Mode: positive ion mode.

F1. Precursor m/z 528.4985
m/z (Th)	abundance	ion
283.2629	100.0	C18H35O2+
311.2939	10.2	C20H39O2+
528.4982	27.0	C32H66NO4+ (precursor)
What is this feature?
Composition C32H66NO4+; not identified further. Likely class: Fatty Acyls. (p = 0.96). Elutes at 8.1 min.

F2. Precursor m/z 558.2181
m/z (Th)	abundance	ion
81.0340	6.8	C5H5O+
85.0289	28.3	C4H5O2+
97.0288	17.1	C5H5O2+
99.0443	5.8	C5H7O2+
103.0392	5.3	C4H7O3+
105.0186	21.4	C3H5O4+
109.0286	56.6	C6H5O2+
127.0390	100.0	C6H7O3+
145.0495	30.6	C6H9O4+
147.0287	5.0	C5H7O5+
159.0288	13.7	C6H7O5+
163.0598	6.5	C6H11O5+
213.0392	18.7	C9H9O6+
231.0497	40.3	C9H11O7+
233.1172	8.0	C14H17O3+
249.0604	7.4	C9H13O8+
291.0708	8.4	C11H15O9+
375.0932	5.3	C15H19O11+ loss of C10H17NO2
What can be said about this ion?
C25H36NO13+; most likely C25H32O13 as [M+NH4]+. No structure assigned. (p = 0.99). Elutes at 6.3 min.

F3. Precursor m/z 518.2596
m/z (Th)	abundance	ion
85.0289	80.7	C4H5O2+
87.0082	12.8	C3H3O3+
97.0289	24.6	C5H5O2+
99.0442	12.3	C5H7O2+
105.0185	82.1	C3H5O4+
109.0286	28.6	C6H5O2+
127.0390	100.0	C6H7O3+
145.0495	61.1	C6H9O4+
159.0286	24.7	C6H7O5+
163.1484	18.5	C12H19+
189.1635	29.1	C14H21+
207.1745	12.6	C14H23O+
217.1587	20.0	C15H21O+
231.0497	46.1	C9H11O7+
235.1692	70.7	C15H23O2+
249.0598	12.2	C9H13O8+
253.1796	93.9	C15H25O3+
483.2213	14.3	C24H35O10+ loss of H2O + NH3
What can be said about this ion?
C24H40NO11+; most likely C24H36O11 as [M+NH4]+. No structure assigned. (p = 0.99). Elutes at 6.5 min.

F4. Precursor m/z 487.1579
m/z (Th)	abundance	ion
82.9066	3.6
203.0524	2.9	C6H12NaO6+
203.1795	7.5	C15H23+
221.1902	7.2	C15H25O+
227.0521	4.3	C8H12NaO6+
239.1037	4.4	C14H16NaO2+
243.0480	6.1	C8H12NaO7+
245.0636	8.9	C8H14NaO7+
259.1156	3.0	C10H20NaO6+
287.0368	31.0	C9H12NaO9+
289.0522	39.7	C9H14NaO9+ loss of C14H14O
334.3130	6.0
334.3532	7.4
349.7637	2.9
401.1579	14.7	C20H26NaO7+ loss of C3H2O3
425.1571	3.4	C22H26NaO7+ loss of CH2O3
443.1673	59.2	C22H28NaO8+ loss of CO2
487.1571	100.0	C23H28NaO10+ (precursor)
Annotation?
C23H28NaO10+; most likely C23H28O10 as [M+Na]+. No structure assigned. Likely class: Fatty Acyls. (p = 0.94). Elutes at 6.2 min.

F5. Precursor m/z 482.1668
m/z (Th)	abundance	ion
71.0497	9.2	C4H7O+
81.0339	9.5	C5H5O+
85.0289	68.8	C4H5O2+
87.0083	12.6	C3H3O3+
97.0286	17.7	C5H5O2+
99.0445	12.1	C5H7O2+
105.0185	45.5	C3H5O4+
109.0288	30.0	C6H5O2+
127.0390	100.0	C6H7O3+
128.0623	8.5
143.0853	10.1	C11H11+
145.0493	45.0	C6H9O4+
153.0699	7.3	C12H9+
157.0642	7.8	C11H9O+
159.0290	21.1	C6H7O5+
231.0493	20.6	C9H11O7+
334.2801	7.5
334.3157	14.2
Best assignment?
C22H28NO11+; most likely C22H24O11 as [M+NH4]+. No structure assigned. (p = 0.95). Elutes at 5.8 min.

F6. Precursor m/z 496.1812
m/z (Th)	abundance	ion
81.0340	18.1	C5H5O+
85.0289	39.4	C4H5O2+
105.0185	16.9	C3H5O4+
109.0286	24.1	C6H5O2+
119.0494	16.5	C8H7O+
127.0390	38.4	C6H7O3+
157.0645	16.9	C11H9O+
159.0441	20.2	C10H7O2+
169.0645	32.3	C12H9O+
171.0803	37.2	C12H11O+
185.0960	20.3	C13H13O+
211.0749	19.9	C14H11O2+
213.0907	75.0	C14H13O2+
215.1071	25.0	C14H15O2+
225.0905	15.5	C15H13O2+
231.1013	100.0	C14H15O3+
255.1007	24.6	C16H15O3+
273.1119	94.0	C16H17O4+
Annotation?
C23H30NO11+; most likely C23H26O11 as [M+NH4]+. No structure assigned. (p = 0.98). Elutes at 6.0 min.

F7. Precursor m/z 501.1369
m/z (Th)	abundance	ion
253.0832	9.6	C14H14NaO3+
289.0523	3.0
415.1360	13.5	C20H24NaO8+ loss of C3H2O3
457.1465	74.1	C22H26NaO9+ loss of CO2
501.1365	100.0	C23H26NaO11+ (precursor)
Best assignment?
C23H26NaO11+; most likely C23H26O11 as [M+Na]+. No structure assigned. (p = 0.99). Elutes at 6.0 min.

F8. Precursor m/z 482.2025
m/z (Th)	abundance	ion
67.0185	22.5	C4H3O+
85.0288	49.7	C4H5O2+
87.0081	19.0	C3H3O3+
97.0290	27.6	C5H5O2+
105.0185	100.0	C3H5O4+
127.0390	79.9	C6H7O3+
128.0621	56.9	C10H8+•
129.0699	57.8	C10H9+
142.0777	18.6	C11H10+•
143.0854	33.6	C11H11+
145.0496	71.4	C6H9O4+
155.0854	21.3	C12H11+
156.0932	22.3	C12H12+•
157.0649	19.4	C11H9O+
165.0697	34.6	C13H9+
166.0780	28.6	C13H10+•
171.0805	28.8	C12H11O+
231.0496	31.2	C9H11O7+
Best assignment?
C23H32NO10+; most likely C23H28O10 as [M+NH4]+. No structure assigned. Likely class: Fatty Acyls. (p = 0.99). Elutes at 5.9 min.

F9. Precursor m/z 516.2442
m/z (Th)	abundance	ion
85.0289	5.9	C4H5O2+
105.0186	5.1	C3H5O4+
107.0858	5.1	C8H11+
109.0287	4.4	C6H5O2+
119.0856	6.5	C9H11+
121.1013	36.0	C9H13+
127.0390	10.5	C6H7O3+
145.0496	4.5	C6H9O4+
145.1012	4.4	C11H13+
157.1013	5.3	C12H13+
159.1167	58.8	C12H15+
177.0912	5.5	C11H13O2+
187.1480	36.4	C14H19+
205.1586	42.6	C14H21O+
215.1427	10.4	C15H19O+
231.0498	4.7	C9H11O7+
233.1534	100.0	C15H21O2+
251.1638	3.8
Best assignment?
C24H38NO11+; most likely C24H34O11 as [M+NH4]+. No structure assigned. Likely class: Prenol lipids. (p = 0.99). Elutes at 5.8 min.

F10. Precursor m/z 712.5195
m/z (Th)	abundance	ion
89.0602	16.0	C4H9O2+
133.0860	12.4	C6H13O3+
177.1120	3.3
281.2473	100.0	C18H33O2+
325.2732	2.5
Best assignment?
C36H74NO12+; most likely C36H70O12 as [M+NH4]+. No structure assigned. (p = 0.97). Elutes at 8.3 min.
Structure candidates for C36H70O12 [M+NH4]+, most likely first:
CCCCCCC(O)CC=CCCCCCCCC(=O)OCCOCCOCCOCCOCCOCCOCCOCCOCCO (in silico): 0.07
CCCCCCC=CCCCCCCCC(=O)OCCOCCOCCOCCOCCOCCOCCOCCOCCOCCO (in silico): 0.03
not listed: 0.90

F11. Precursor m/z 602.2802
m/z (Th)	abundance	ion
69.0342	9.7	C4H5O+
85.0289	44.7	C4H5O2+
87.0080	11.8	C3H3O3+
97.0291	19.1	C5H5O2+
105.0185	52.1	C3H5O4+
109.0286	43.1	C6H5O2+
127.0390	90.8	C6H7O3+
145.0495	20.2	C6H9O4+
157.1008	24.9	C12H13+
185.1325	62.7	C14H17+
203.1429	50.6	C14H19O+
213.0393	9.8	C9H9O6+
213.1277	9.8	C15H17O+
231.0492	40.5	C9H11O7+
231.1378	100.0	C15H19O2+
249.1480	48.0	C15H21O3+
337.2007	91.9	C19H29O5+
376.2531	8.9
Best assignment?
C28H44NO13+; most likely C28H40O13 as [M+NH4]+. No structure assigned. (p = 0.98). Elutes at 6.4 min.

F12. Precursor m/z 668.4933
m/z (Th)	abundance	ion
89.0601	14.0	C4H9O2+
133.0859	10.6	C6H13O3+
177.1120	3.0
281.2472	100.0	C18H33O2+
325.2732	2.2
Which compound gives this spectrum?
C34H70NO11+; most likely C34H66O11 as [M+NH4]+. No structure assigned. (p = 0.95). Elutes at 8.4 min.

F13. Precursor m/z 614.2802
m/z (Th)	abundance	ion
83.0496	35.7	C5H7O+
85.0289	51.7	C4H5O2+
97.0288	18.7	C5H5O2+
105.0185	54.6	C3H5O4+
109.0286	41.6	C6H5O2+
119.0856	15.4	C9H11+
127.0390	86.8	C6H7O3+
145.0494	19.4	C6H9O4+
157.1011	34.1	C12H13+
175.1478	11.3	C13H19+
185.1324	70.4	C14H17+
203.1428	62.6	C14H19O+
213.0385	13.4	C9H9O6+
213.1274	13.5	C15H17O+
231.0495	40.2	C9H11O7+
231.1376	100.0	C15H19O2+
249.1482	72.5	C15H21O3+
349.2005	92.5	C20H29O5+
Annotation?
C29H44NO13+; most likely C29H40O13 as [M+NH4]+. No structure assigned. (p = 0.99). Elutes at 6.6 min.

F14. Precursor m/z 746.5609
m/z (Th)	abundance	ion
57.0706	17.9	C4H9+
71.0862	22.8	C5H11+
73.0654	8.8	C4H9O+
85.1017	16.2	C6H13+
87.0446	9.7	C4H7O2+
89.0602	100.0	C4H9O2+
97.1016	4.5	C7H13+
99.1171	3.6
111.1170	3.4
117.0911	11.1	C6H13O2+
131.0704	3.6
133.0859	60.4	C6H13O3+
177.1120	23.4	C8H17O4+
184.0733	11.9	C9H12O4+•
221.1384	4.1	C10H21O5+
271.2627	5.6	C17H35O2+
315.2897	3.1
746.5665	3.1	C37H80NO13+ (precursor)
What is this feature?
C37H80NO13+; most likely C37H76O13 as [M+NH4]+. No structure assigned. (p = 0.96). Elutes at 8.2 min.
Structure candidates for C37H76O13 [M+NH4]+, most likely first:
CCCCCCCCCCCCCOCCOCCOCCOCCOCCOCCOCCOCCOCCOCCOCCOCCO: 0.30
CC(C)CCCCCCCCCCOCCOCCOCCOCCOCCOCCOCCOCCOCCOCCOCCOCCO: 0.06
not listed: 0.64

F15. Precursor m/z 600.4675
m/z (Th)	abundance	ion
57.0706	19.5	C4H9+
71.0862	20.9	C5H11+
73.0654	7.3	C4H9O+
85.1017	16.8	C6H13+
87.0445	5.2	C4H7O2+
89.0601	100.0	C4H9O2+
97.1016	4.1	C7H13+
99.1171	4.6	C7H15+
117.0911	8.6	C6H13O2+
133.0859	63.5	C6H13O3+
169.1948	3.6	C12H25+
177.1120	25.0	C8H17O4+
221.1379	3.8	C10H21O5+
257.2472	8.5	C16H33O2+
301.2730	5.0	C18H37O3+
415.2537	3.7	C18H39O10+ loss of C12H27N
583.4410	7.8	C30H63O10+ loss of NH3
600.4658	3.5	C30H66NO10+ (precursor)
Identity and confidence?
[M+NH4]+, C30H62O10, CCCCCCCCCCCCOCCOCCOCCOCCOCCOCCOCCOCCOCCO, Polidocanol [level 2] The spectrum does not place double bonds or branches. Elutes at 7.8 min.

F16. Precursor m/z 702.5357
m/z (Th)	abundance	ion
57.0706	19.2	C4H9+
71.0862	21.9	C5H11+
73.0654	8.1	C4H9O+
85.1017	15.4	C6H13+
87.0445	8.4	C4H7O2+
89.0601	100.0	C4H9O2+
97.1016	4.1	C7H13+
99.1171	3.7
111.1169	3.6
117.0912	8.6	C6H13O2+
131.0703	3.5
133.0859	63.5	C6H13O3+
177.1120	22.3	C8H17O4+
221.1378	3.3
271.2629	6.8	C17H35O2+
315.2889	4.0	C19H39O3+
685.5093	3.0
702.5360	3.9	C35H76NO12+ (precursor)
What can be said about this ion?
C35H76NO12+; most likely C35H72O12 as [M+NH4]+. No structure assigned. (p = 0.95). Elutes at 8.3 min.
Structure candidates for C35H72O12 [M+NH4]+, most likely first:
CCCCCCCCCCCCCOCCOCCOCCOCCOCCOCCOCCOCCOCCOCCOCCO: 0.30
CC(C)CCCCCCCCCCOCCOCCOCCOCCOCCOCCOCCOCCOCCOCCOCCO: 0.08
not listed: 0.62

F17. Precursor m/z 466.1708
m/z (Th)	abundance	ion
85.0289	29.2	C4H5O2+
91.0183	100.0
97.0288	15.3	C5H5O2+
105.0186	35.9	C3H5O4+
109.0287	10.3	C6H5O2+
115.0545	28.9	C9H7+
127.0391	41.6	C6H7O3+
128.0622	14.1	C10H8+•
129.0699	33.7	C10H9+
145.0496	29.9	C6H9O4+
153.0698	45.0	C12H9+
154.0776	26.1	C12H10+•
155.0857	8.7	C12H11+
159.0288	10.1	C6H7O5+
165.0698	9.3	C13H9+
168.0568	12.6	C12H8O+•
183.0805	14.9	C13H11O+
231.0499	13.4	C9H11O7+
What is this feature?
C22H28NO10+; most likely C22H24O10 as [M+NH4]+. No structure assigned. Likely class: Fatty Acyls. (p = 1.00). Elutes at 6.0 min.

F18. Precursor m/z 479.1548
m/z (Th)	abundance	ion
69.0342	23.1	C4H5O+
81.0340	21.1	C5H5O+
85.0289	71.9	C4H5O2+
97.0288	21.1	C5H5O2+
105.0185	25.4	C3H5O4+
109.0287	45.0	C6H5O2+
127.0390	73.2	C6H7O3+
159.0288	24.2	C6H7O5+
159.0440	23.8	C10H7O2+
169.0647	84.3	C12H9O+
171.0803	37.4	C12H11O+
183.0804	28.2	C13H11O+
185.0959	23.6	C13H13O+
211.0753	40.5	C14H11O2+
213.0908	100.0	C14H13O2+
231.1016	36.9	C14H15O3+
255.1012	38.0	C16H15O3+
273.1120	48.7	C16H17O4+
Which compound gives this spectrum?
Composition C23H27O11+; not identified further. (p = 0.92). Elutes at 6.2 min.

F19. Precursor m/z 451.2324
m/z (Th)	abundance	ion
81.0704	33.6	C6H9+
95.0861	10.0	C7H11+
109.1014	11.0	C8H13+
119.0857	10.9	C9H11+
161.1320	13.4	C12H17+
175.1481	10.1	C13H19+
201.0387	11.1	C8H9O6+
201.1635	25.1	C15H21+
203.1793	100.0	C15H23+
213.1641	10.3	C16H21+
231.1743	25.5	C16H23O+
233.1904	9.3	C16H25O+
243.1737	14.2	C17H23O+
245.1900	10.6	C17H25O+
311.2007	13.1	C21H27O2+ loss of C3H8O6
329.2102	9.9	C21H29O3+ loss of C3H6O5
433.2214	13.0	C24H33O7+ loss of H2O
451.2359	14.4	C24H35O8+ (precursor)
What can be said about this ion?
Best ion formula, uncertain: C24H35O8+. (p = 0.77). Elutes at 6.6 min.

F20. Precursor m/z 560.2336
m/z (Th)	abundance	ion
81.0340	7.7	C5H5O+
85.0288	30.2	C4H5O2+
97.0288	24.8	C5H5O2+
99.0444	9.3	C5H7O2+
105.0186	26.6	C3H5O4+
109.0286	72.5	C6H5O2+
127.0390	100.0	C6H7O3+
145.0495	28.1	C6H9O4+
151.1119	17.5	C10H15O+
159.0291	16.1	C6H7O5+
161.0596	21.2	C10H9O2+
179.1068	16.8	C11H15O2+
193.0860	39.4	C11H13O3+
213.0388	7.8	C9H9O6+
231.0497	21.9	C9H11O7+
235.1324	23.1	C14H19O3+
259.1322	10.1	C16H19O3+
277.1438	7.6	C16H21O4+
What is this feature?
C25H38NO13+; most likely C25H34O13 as [M+NH4]+. No structure assigned. (p = 0.97). Elutes at 6.4 min.

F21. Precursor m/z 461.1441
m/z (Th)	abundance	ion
85.0289	35.5	C4H5O2+
127.0390	30.3	C6H7O3+
137.0594	24.5	C8H9O2+
159.0440	36.2	C10H7O2+
169.0648	39.0	C12H9O+
171.0804	26.8	C12H11O+
197.0966	34.7	C14H13O+
209.0957	31.2	C15H13O+
211.0758	37.5	C14H11O2+
213.0905	73.4	C14H13O2+
215.1065	99.9	C14H15O2+
225.0908	40.3	C15H13O2+
255.1019	55.3	C16H15O3+
285.1120	54.1	C17H17O4+ loss of C6H8O6
297.1111	33.2	C18H17O4+ loss of C5H8O6
315.1225	59.0	C18H19O5+ loss of C5H6O5
443.1334	24.7	C23H23O9+ loss of H2O
461.1437	100.0	C23H25O10+ (precursor)
Which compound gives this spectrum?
Best ion formula, uncertain: C23H25O10+. (p = 0.84). Elutes at 6.0 min.

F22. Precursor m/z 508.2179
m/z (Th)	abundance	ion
69.0341	8.9	C4H5O+
81.0340	6.3	C5H5O+
85.0289	37.9	C4H5O2+
91.0546	100.0	C7H7+
97.0288	19.0	C5H5O2+
99.0444	9.4	C5H7O2+
109.0287	24.6	C6H5O2+
127.0390	83.2	C6H7O3+
137.0596	51.9	C8H9O2+
145.0495	47.9	C6H9O4+
147.0804	9.8	C10H11O+
165.0909	6.6	C10H13O2+
209.0807	4.2	C11H13O4+
221.0803	3.6
245.0809	3.3
263.0912	55.7	C14H15O5+
281.1017	58.8	C14H17O6+
455.1693	4.9	C25H27O8+ loss of 2 H2O + NH3
Annotation?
C25H34NO10+; most likely C25H30O10 as [M+NH4]+. No structure assigned. (p = 0.91). Elutes at 6.0 min.

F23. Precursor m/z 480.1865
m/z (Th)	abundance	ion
71.0498	10.0	C4H7O+
85.0289	29.0	C4H5O2+
105.0185	25.8	C3H5O4+
109.0286	14.1	C6H5O2+
127.0390	30.7	C6H7O3+
141.0698	9.8	C11H9+
145.0494	15.6	C6H9O4+
153.0698	36.7	C12H9+
154.0776	13.6	C12H10+•
169.0645	9.1	C12H9O+
171.0802	9.2	C12H11O+
197.0959	100.0	C14H13O+
213.0908	11.5	C14H13O2+
214.0940	15.3
231.0496	10.4	C9H11O7+
232.1048	13.6
273.1117	11.8	C16H17O4+
274.1152	23.1
Best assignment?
C23H30NO10+; most likely C23H26O10 as [M+NH4]+. No structure assigned. (p = 0.93). Elutes at 6.0 min.

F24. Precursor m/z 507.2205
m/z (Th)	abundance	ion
81.0704	1.8	C6H9+
95.0858	2.5	C7H11+
107.0860	1.3
109.1012	1.8	C8H13+
121.1014	1.4
155.0104	2.6
195.0030	2.1
245.0628	2.5	C8H14NaO7+
259.1678	3.0	C15H24NaO2+
261.2206	2.7	C18H29O+
271.0429	1.6
287.0366	3.7	C9H12NaO9+
289.0526	6.9	C9H14NaO9+
331.0806	7.3	C15H16NaO7+ loss of C9H20O3
335.2575	16.4
421.2193	8.4	C21H34NaO7+ loss of C3H2O3
463.2299	43.0	C23H36NaO8+ loss of CO2
507.2198	100.0	C24H36NaO10+ (precursor)
Which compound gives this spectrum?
C24H36NaO10+; most likely C24H36O10 as [M+Na]+. No structure assigned. Likely class: Prenol lipids. (p = 0.96). Elutes at 6.4 min.

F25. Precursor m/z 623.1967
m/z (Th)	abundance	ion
81.0341	16.2	C5H5O+
85.0289	31.4	C4H5O2+
97.0288	31.1	C5H5O2+
105.0185	18.7	C3H5O4+
109.0287	68.8	C6H5O2+
115.0391	11.8	C5H7O3+
127.0389	100.0	C6H7O3+
145.0494	21.0	C6H9O4+
169.0645	30.2	C12H9O+
171.0802	50.6	C12H11O+
187.0752	12.8	C12H11O2+
197.0963	38.2	C14H13O+
213.0912	50.8	C14H13O2+
215.1065	96.5	C14H15O2+
231.0498	23.1	C9H11O7+
231.1011	25.8	C14H15O3+
249.1110	22.0
315.1245	21.1	C18H19O5+
Best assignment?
Best ion formula, uncertain: C29H35O15+. (p = 0.77). Elutes at 6.6 min.

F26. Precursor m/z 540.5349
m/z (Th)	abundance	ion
57.0707	0.7
71.0861	0.6
88.0761	1.0
89.0601	0.9
102.0915	1.0
256.2632	27.8	C16H34NO+
274.2736	1.3	C16H36NO2+
283.2630	11.1	C18H35O2+
284.2945	13.5	C18H38NO+
311.2940	21.0	C20H39O2+
540.5347	100.0	C34H70NO3+ (precursor)
Best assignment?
Composition C34H70NO3+; not identified further. (p = 0.99). Elutes at 8.2 min.

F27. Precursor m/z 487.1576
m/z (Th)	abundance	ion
201.0369	3.1
239.1040	2.4
243.0474	10.4	C8H12NaO7+
245.0625	10.6	C8H14NaO7+
271.0423	4.4	C9H12NaO8+
287.0369	61.6	C9H12NaO9+
289.0527	100.0	C9H14NaO9+ loss of C14H14O
401.1572	3.0
443.1689	11.7	C22H28NaO8+ loss of CO2
487.1571	53.7	C23H28NaO10+ (precursor)
Identity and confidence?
C23H28NaO10+; most likely C23H28O10 as [M+Na]+. No structure assigned. Likely class: Fatty Acyls. (p = 0.98). Elutes at 5.8 min.

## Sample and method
Source: Tanacetum parthenium
Mass spectrometer: Orbitrap Fusion
Material: flower
Setting: botanical garden, adult live plants
Title: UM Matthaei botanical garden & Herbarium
